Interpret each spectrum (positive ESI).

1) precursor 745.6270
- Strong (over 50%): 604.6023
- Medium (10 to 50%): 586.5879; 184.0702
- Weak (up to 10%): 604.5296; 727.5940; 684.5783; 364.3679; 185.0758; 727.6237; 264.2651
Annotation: Unknown. RT 473 s.

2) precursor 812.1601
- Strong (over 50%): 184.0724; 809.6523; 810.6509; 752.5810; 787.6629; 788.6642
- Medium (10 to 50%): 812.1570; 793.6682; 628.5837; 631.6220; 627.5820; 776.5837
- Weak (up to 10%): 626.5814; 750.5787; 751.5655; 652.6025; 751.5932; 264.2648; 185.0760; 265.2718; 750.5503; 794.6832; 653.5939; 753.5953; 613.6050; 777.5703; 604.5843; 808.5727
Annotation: Unknown. RT 473 s.

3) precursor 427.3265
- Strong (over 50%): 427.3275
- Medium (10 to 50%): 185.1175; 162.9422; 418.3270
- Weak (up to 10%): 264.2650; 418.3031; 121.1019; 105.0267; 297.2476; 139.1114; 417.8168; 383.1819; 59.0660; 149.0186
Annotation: No confident match or formula. RT 500 s.

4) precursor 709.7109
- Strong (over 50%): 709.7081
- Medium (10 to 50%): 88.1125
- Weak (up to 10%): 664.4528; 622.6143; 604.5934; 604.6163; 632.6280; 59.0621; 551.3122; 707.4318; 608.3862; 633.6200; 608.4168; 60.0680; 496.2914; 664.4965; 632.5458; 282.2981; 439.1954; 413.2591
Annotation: Unassigned. RT 514 s.

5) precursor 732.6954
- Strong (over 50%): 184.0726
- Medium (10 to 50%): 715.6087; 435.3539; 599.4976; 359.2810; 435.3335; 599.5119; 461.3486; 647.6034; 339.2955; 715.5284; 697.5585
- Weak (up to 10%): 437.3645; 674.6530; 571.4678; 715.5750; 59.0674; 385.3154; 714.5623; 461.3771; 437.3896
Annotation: Unassigned. RT 519 s.

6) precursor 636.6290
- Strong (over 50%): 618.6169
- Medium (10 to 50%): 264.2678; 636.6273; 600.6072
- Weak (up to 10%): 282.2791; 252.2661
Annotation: Cer 18:1;O2/23:0, C41H81NO3, [M+H]+; ceramide by its class-specific fragments. Double-bond positions are not determined. RT 520 s.
Fragment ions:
- m/z 636.6273 C41H82NO3+ (precursor)
- m/z 618.6169 C41H80NO2+ (loss of H2O)
- m/z 600.6072 C41H78NO+ (loss of 2 H2O)
- m/z 282.2791 C18H36NO+
- m/z 264.2678 C18H34N+

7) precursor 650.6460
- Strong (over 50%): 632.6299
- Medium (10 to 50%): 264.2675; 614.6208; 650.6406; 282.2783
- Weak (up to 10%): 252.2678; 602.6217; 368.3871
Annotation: Lipid: Cer 18:1;O2/24:0 (C42H83NO3, [M+H]+). RT 536 s.
Fragment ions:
- m/z 650.6406 C42H84NO3+ (precursor)
- m/z 632.6299 C42H82NO2+ (loss of H2O)
- m/z 614.6208 C42H80NO+ (loss of 2 H2O)
- m/z 602.6217 C41H80NO+ (loss of CH4O2)
- m/z 368.3871 C24H50NO+
- m/z 282.2783 C18H36NO+
- m/z 264.2675 C18H34N+
- m/z 252.2678 C17H34N+

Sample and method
Organism: Homo sapiens
Study design: Serum from people with fatty liver disease (NAFLD/NASH) was collected at baseline and after 1 and 12 months of subcutaneous leptin treatment. The study asks how the serum metabolome changes during leptin administration.
Method: positive mode QTOF
Clinical group: fatty liver disease (NAFLD)
Time: 12 months
Treatment: subcutaneous leptin
Material: serum
Title: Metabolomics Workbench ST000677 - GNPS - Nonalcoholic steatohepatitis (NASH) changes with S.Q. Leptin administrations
